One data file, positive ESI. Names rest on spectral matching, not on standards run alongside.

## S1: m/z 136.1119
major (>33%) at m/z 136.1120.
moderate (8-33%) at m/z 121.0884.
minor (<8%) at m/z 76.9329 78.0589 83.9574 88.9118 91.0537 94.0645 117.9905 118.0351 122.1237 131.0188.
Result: Assigned ions: 94.0645 C6H8N+, 91.0537 C7H7+. The ion is C9H14N+. Confidence 0.96. Retention time: 0.2 min.

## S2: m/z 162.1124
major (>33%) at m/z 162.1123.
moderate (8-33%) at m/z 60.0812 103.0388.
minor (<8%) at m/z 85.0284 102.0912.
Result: Peaks explained: 103.0388 C4H7O3+, 102.0912 C5H12NO+, 60.0812 C3H10N+. The ion is C7H16NO3+. Confidence 1.00. Retention time: 0.3 min.

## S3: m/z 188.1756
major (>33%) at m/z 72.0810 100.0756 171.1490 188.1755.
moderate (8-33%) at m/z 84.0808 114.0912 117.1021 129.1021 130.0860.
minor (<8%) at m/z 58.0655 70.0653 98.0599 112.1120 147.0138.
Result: N1-Acetylspermidine, C9H21N3O, [M+H]+, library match (level 2). SMILES CC(=O)NCCCNCCCCN A positional isomer or stereoisomer could give the same spectrum. Retention time: 0.3 min.

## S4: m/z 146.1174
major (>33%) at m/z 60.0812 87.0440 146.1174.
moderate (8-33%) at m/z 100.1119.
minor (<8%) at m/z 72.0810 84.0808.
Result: Assigned ions: 100.1119 C6H14N+, 87.0440 C4H7O2+, 60.0812 C3H10N+. The ion is C7H16NO2+. Confidence 1.00. Retention time: 0.3 min.

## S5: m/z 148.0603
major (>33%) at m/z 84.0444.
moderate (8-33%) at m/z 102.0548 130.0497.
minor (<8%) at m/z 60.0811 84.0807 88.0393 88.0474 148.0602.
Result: Assigned ions: 130.0497 C5H8NO3+, 102.0548 C4H8NO2+, 84.0444 C4H6NO+. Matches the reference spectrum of glutamic acid. Formula C5H9NO4, ion [M+H]+, structure NC(CCC(=O)O)C(=O)O. Retention time: 0.3 min.

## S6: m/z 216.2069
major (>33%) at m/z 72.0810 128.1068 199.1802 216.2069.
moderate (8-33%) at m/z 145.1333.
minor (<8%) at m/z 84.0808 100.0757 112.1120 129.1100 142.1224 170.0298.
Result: Assigned ions: 199.1802 C11H23N2O+, 128.1068 C7H14NO+, 72.0810 C4H10N+. Likely formula C11H25N3O ([M+H]+, ion C11H26N3O+). Confidence 1.00. Retention time: 0.3 min.
Ranked candidates for C11H25N3O [M+H]+: CCCC(=O)NCCCNCCCCN (in silico), p=0.11; N-[3-(4-aminobutylamino)propyl]-2-methylpropanamide, CC(C)C(=O)NCCCNCCCCN (in silico), p=0.04; other, p=0.85

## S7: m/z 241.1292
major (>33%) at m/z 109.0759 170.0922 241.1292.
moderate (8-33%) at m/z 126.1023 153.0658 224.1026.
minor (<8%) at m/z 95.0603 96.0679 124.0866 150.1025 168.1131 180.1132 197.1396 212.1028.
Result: Main product ions: 170.0922 C7H12N3O2+, 153.0658 C7H9N2O2+, 126.1023 C6H12N3+, 109.0759 C6H9N2+. C10H16N4O3, seen as [M+H]+. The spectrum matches Anserine, Cn1cncc1CC(NC(=O)CCN)C(=O)O (MSI level 2). Retention time: 0.3 min.

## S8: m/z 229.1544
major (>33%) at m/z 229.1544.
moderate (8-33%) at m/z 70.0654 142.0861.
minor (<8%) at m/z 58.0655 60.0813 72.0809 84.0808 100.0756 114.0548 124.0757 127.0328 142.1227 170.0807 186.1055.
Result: Fragment formulas: 142.0861 C7H12NO2+, 70.0654 C4H8N+. The ion is C11H21N2O3+. Class: Carboxylic acids and derivatives. Confidence 1.00. Retention time: 0.3 min.

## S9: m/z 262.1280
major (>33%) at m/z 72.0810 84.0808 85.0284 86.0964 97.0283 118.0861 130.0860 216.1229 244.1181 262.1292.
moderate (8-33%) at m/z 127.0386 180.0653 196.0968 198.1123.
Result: Assigned ions: 244.1181 C11H18NO5+, 216.1229 C10H18NO4+, 84.0808 C5H10N+, 72.0810 C4H10N+. The ion is C11H20NO6+. Confidence 1.00. Retention time: 0.3 min.

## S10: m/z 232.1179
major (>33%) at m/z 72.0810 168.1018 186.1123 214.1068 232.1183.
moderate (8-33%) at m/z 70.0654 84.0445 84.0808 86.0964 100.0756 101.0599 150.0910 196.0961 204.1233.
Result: Fragment formulas: 214.1068 C10H16NO4+, 186.1123 C9H16NO3+, 168.1018 C9H14NO2+, 72.0810 C4H10N+. The ion is C10H18NO5+. Class: Carboxylic acids and derivatives. Confidence 0.99. Retention time: 0.4 min.
Ranked candidates: CC(C)C(NCC(=O)C(O)C(O)CO)C(=O)O as [M+H-H2O]+, p=0.08; CC(C)C(C(=O)O)N1CC(O)CC1C(=O)O as [M+H]+, p=0.05; other, p=0.87

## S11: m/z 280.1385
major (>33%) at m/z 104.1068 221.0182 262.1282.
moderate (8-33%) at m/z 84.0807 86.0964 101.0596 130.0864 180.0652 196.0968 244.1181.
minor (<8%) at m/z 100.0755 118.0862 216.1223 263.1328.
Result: Fragments: 262.1282 C11H20NO6+, 244.1181 C11H18NO5+, 130.0864 C6H12NO2+, 104.1068 C5H14NO+, 101.0596 C5H9O2+, 84.0807 C5H10N+. Likely formula C11H21NO7 ([M+H]+, ion C11H22NO7+). Confidence 0.96. Retention time: 0.4 min.
Ranked candidates for C11H21NO7 [M+H]+: O=C(O)CCCCNCC(=O)C(O)C(O)C(O)CO, p=0.08; CC(C)C(NC(C=O)C(O)C(O)C(O)CO)C(=O)O, p=0.05; CC(C)C(NCC(=O)C(O)C(O)C(O)CO)C(=O)O, p=0.03; other, p=0.84

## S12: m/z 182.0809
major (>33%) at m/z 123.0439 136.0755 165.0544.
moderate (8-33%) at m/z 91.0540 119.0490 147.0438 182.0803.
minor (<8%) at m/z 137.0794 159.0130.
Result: C9H11NO3, seen as [M+H]+. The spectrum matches Tyrosine, NC(Cc1ccc(O)cc1)C(=O)O (MSI level 2). Retention time: 0.4 min.

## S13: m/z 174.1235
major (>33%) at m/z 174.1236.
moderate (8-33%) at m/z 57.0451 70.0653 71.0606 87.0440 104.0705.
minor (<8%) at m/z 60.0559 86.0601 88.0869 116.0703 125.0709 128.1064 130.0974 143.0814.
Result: Main product ions: 143.0814 C6H11N2O2+, 104.0705 C4H10NO2+, 87.0440 C4H7O2+, 71.0606 C3H7N2+, 70.0653 C4H8N+, 57.0451 C2H5N2+. Likely formula C7H15N3O2 ([M+H]+, ion C7H16N3O2+). Confidence 0.93. Retention time: 0.4 min.
Ranked candidates for C7H15N3O2 [M+H]+: CN=C(NC)NCCCC(=O)O (in silico), p=0.21; other, p=0.79

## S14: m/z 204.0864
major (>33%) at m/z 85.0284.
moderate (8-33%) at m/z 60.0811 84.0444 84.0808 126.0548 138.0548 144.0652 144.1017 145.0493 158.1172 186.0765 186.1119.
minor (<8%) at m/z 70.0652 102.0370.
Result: Peaks explained: 126.0548 C6H8NO2+, 85.0284 C4H5O2+, 84.0444 C4H6NO+. The ion is C8H14NO5+. Confidence 0.99. Retention time: 0.4 min.

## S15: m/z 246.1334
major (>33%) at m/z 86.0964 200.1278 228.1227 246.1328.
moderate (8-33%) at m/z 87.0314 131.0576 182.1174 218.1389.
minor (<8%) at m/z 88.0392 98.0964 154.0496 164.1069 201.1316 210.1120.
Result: Peaks explained: 228.1227 C11H18NO4+, 200.1278 C10H18NO3+, 182.1174 C10H16NO2+, 86.0964 C5H12N+. The ion is C11H20NO5+. Confidence 1.00. Retention time: 0.4 min.

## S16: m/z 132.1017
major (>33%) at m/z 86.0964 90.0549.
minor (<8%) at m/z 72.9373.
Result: Fragment formulas: 90.0549 C3H8NO2+, 86.0964 C5H12N+. Likely formula C6H13NO2 ([M+H]+, ion C6H14NO2+). Confidence 0.97. Retention time: 0.4 min.
Ranked candidates for C6H13NO2 [M+H]+: 2-(propan-2-ylamino)propanoic acid, CC(C)NC(C)C(=O)O, p=0.05; Leucine, CC(C)CC(N)C(=O)O, p=0.05; other, p=0.90

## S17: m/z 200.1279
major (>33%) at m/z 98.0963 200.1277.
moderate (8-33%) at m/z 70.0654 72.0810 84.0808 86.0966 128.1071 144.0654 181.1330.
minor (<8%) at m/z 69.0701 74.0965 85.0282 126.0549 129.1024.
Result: Assigned ions: 128.1071 C7H14NO+, 98.0963 C6H12N+, 86.0966 C5H12N+, 84.0808 C5H10N+, 72.0810 C4H10N+, 70.0654 C4H8N+. The ion is C10H18NO3+. Confidence 0.98. Retention time: 0.4 min.

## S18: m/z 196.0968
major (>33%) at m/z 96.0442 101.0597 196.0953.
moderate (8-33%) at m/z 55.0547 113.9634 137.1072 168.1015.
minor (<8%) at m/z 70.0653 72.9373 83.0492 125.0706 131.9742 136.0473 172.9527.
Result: Fragment formulas: 101.0597 C5H9O2+, 96.0442 C5H6NO+, 55.0547 C4H7+. The ion is C10H14NO3+. Confidence 0.99. Retention time: 0.4 min.
Ranked candidates for C10H13NO3 [M+H]+: 5-(4-oxo-1-pyridinyl)pentanoic acid, O=C(O)CCCCn1ccc(=O)cc1, p=0.07; O=C([O-])CCCC[n+]1cccc(O)c1 (in silico), p=0.03; other, p=0.90

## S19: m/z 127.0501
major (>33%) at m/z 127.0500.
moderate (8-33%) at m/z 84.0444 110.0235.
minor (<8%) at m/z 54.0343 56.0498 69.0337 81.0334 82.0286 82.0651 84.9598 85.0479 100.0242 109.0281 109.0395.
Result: Formula C5H6N2O2, ion [M+H]+. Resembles Thymine (Cc1cnc(O)nc1O) but not peak for peak; possibly an isomer. Retention time: 0.5 min.

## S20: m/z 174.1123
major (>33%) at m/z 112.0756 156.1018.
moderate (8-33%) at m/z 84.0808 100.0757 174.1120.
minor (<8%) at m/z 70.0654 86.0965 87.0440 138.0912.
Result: Assigned ions: 156.1018 C8H14NO2+, 112.0756 C6H10NO+, 100.0757 C5H10NO+. Likely formula C8H15NO3 ([M+H]+, ion C8H16NO3+). Confidence 0.97. Retention time: 0.5 min.

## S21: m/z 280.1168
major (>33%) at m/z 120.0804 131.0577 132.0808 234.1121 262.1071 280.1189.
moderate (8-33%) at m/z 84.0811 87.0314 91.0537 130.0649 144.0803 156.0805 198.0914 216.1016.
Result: Fragments: 262.1071 C14H16NO4+, 234.1121 C13H16NO3+, 132.0808 C9H10N+, 120.0804 C8H10N+, 91.0537 C7H7+, 84.0811 C5H10N+. The ion is C14H18NO5+. Confidence 0.99. Retention time: 0.5 min.
Ranked candidates for C14H19NO6 [M+H-H2O]+: O=C(O)C(Cc1ccccc1)NCC(=O)C(O)C(O)CO, p=0.27; O=C(O)C(Cc1ccccc1)NCC1(O)OCC(O)C1O, p=0.11; other, p=0.62

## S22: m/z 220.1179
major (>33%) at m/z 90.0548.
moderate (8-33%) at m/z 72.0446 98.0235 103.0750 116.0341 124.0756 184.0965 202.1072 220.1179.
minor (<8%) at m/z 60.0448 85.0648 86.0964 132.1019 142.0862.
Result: Putatively pantothenic acid (C9H17NO5, [M+H]+): CC(C)(CO)C(O)C(O)=NCCC(=O)O Regioisomers cannot be ruled out by MS2. Retention time: 0.5 min.

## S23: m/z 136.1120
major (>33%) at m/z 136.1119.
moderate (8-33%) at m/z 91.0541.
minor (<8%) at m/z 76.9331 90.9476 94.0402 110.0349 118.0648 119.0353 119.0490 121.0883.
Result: The ion is C9H14N+. Confidence 1.00. Retention time: 0.6 min.

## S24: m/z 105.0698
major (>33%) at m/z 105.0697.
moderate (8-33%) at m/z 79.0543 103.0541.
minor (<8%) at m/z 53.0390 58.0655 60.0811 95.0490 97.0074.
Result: Peaks explained: 79.0543 C6H7+, 53.0390 C4H5+. The ion is C8H9+. Confidence 1.00. Retention time: 0.6 min.

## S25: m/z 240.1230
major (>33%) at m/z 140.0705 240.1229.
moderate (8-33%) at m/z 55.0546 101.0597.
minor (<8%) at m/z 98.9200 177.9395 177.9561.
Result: Peaks explained: 140.0705 C7H10NO2+, 101.0597 C5H9O2+, 55.0546 C4H7+. The ion is C12H18NO4+. Confidence 0.99. Retention time: 1.0 min.
Ranked candidates for C12H17NO4 [M+H]+: CCc1c(O)c(=O)ccn1CCCCC(=O)O (in silico), p=0.17; other, p=0.83

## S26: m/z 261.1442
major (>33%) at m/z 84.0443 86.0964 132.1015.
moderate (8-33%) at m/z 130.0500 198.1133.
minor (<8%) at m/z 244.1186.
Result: Fragments: 132.1015 C6H14NO2+, 130.0500 C5H8NO3+, 86.0964 C5H12N+, 84.0443 C4H6NO+. Putatively gamma-Glutamylleucine (C11H20N2O5, [M+H]+): CC(C)CC(N=C(O)CCC(N)C(=O)O)C(=O)O A positional isomer or stereoisomer could give the same spectrum. Retention time: 1.0 min.

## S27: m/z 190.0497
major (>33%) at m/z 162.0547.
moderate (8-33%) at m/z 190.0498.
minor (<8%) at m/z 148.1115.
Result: Likely formula C10H7NO3 ([M+H]+, ion C10H8NO3+). Confidence 0.93. Retention time: 1.5 min.
Ranked candidates for C10H7NO3 [M+H]+: Kynurenic acid, O=C(O)c1cc(=O)c2ccccc2[nH]1, p=0.38; (8-hydroxyquinolin-2-yl) formate, O=COc1ccc2cccc(O)c2n1, p=0.05; 8-hydroxy-2-methylquinoline-5,6-dione, Cc1ccc2c(n1)C(O)=CC(=O)C2=O, p=0.05; other, p=0.52

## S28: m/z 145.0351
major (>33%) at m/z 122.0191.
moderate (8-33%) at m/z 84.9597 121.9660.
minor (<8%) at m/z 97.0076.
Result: Unknown. Retention time: 1.7 min.

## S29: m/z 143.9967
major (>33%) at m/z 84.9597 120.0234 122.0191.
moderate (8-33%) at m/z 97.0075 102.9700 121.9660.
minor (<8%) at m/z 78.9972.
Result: Unknown. Retention time: 1.8 min.

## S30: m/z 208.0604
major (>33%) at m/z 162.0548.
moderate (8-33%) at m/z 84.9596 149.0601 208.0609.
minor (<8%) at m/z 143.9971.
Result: Assigned ions: 162.0548 C9H8NO2+, 149.0601 C9H9O2+. Likely formula C10H9NO4 ([M+H]+, ion C10H10NO4+). Confidence 0.92. Retention time: 1.9 min.

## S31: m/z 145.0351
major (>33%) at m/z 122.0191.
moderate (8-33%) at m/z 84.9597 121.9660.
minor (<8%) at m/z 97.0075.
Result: No annotation. Retention time: 1.9 min.

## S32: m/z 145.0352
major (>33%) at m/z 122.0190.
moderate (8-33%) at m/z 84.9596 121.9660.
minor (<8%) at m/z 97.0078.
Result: No confident match or formula. Retention time: 2.1 min.

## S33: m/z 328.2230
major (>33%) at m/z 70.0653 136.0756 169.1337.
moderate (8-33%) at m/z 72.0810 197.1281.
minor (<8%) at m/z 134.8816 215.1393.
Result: Likely formula C16H29N3O4 ([M+H]+, ion C16H30N3O4+). Confidence 0.99. Retention time: 2.4 min.
Ranked candidates for C16H29N3O4 [M+H]+: Pro-Val-Ile, CCC(C)C(NC(=O)C(NC(=O)C1CCCN1)C(C)C)C(=O)O, p=0.08; Diprotin B, CC(C)CC(NC(=O)C1CCCN1C(=O)C(N)C(C)C)C(=O)O, p=0.05; other, p=0.87

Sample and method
Organism or sample type: Rattus
MS platform: Q Exactive
Preparation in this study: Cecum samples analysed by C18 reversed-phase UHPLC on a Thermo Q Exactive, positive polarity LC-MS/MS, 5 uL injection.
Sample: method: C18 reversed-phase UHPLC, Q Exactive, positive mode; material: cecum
Dataset: SEED - Rat Cecum
